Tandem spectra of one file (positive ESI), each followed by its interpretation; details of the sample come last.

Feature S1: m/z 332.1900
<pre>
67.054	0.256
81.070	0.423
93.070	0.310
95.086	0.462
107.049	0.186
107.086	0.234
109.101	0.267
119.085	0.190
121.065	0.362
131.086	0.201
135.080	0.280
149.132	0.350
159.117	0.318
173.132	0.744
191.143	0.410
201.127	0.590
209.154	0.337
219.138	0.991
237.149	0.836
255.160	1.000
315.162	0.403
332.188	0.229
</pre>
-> Composition C16H30NO4S+; not identified further. Retention time: 3.8 min.

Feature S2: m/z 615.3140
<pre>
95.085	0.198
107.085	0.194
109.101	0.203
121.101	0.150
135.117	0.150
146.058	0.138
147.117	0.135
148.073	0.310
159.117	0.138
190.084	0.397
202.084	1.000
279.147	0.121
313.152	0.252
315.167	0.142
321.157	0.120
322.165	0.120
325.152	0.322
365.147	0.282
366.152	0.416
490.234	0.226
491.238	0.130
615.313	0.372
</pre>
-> Main product ions: 202.084 C10H13NNaO2+, 190.084 C9H13NNaO2+. C33H44N4NaO6+; most likely C33H44N4O6 as [M+Na]+. No structure assigned. Retention time: 3.8 min.
Candidates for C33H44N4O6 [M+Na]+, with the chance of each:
  Urobilinogen, CCC1=C(C)C(Cc2[nH]c(Cc3[nH]c(CC4NC(=O)C(C)=C4CC)c(C)c3CCC(=O)O)c(CCC(=O)O)c2C)NC1=O 0.43
  CCC1=C(C)C(Cc2[nH]c(Cc3[nH]c(CC4NC(=O)C(CC)=C4C)c(C)c3CCC(=O)O)c(CCC(=O)O)c2C)NC1=O 0.06
  CCC=C(C)C(Cc1[nH]c(C=C2N=C(CC3NC(=O)C(C)=C3CC)C(C)=C2CCC(=O)O)c(CCC(=O)O)c1C)NC=O 0.04
  none of these 0.47

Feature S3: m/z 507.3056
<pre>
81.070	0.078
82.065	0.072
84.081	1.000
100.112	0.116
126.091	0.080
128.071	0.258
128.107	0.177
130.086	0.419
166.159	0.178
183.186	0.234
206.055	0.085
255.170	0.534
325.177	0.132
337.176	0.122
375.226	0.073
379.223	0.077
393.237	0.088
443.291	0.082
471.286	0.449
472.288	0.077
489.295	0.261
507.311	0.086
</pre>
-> Assigned ions: 255.170 C13H23N2O3+, 84.081 C5H10N+. Ion C27H43N2O7+; neutral C27H42N2O7, RDBE 8; structure open. Retention time: 3.8 min.

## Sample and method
Source: Homo sapiens
MS platform: Q Exactive
Study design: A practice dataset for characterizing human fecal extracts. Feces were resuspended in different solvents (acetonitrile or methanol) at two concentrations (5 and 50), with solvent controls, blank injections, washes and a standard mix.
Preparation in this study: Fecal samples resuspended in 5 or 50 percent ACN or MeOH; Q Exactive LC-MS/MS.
Run details: material: feces; extract: 5% acetonitrile
Title: Fecal characterization test dataset
Keywords: feces
Accession: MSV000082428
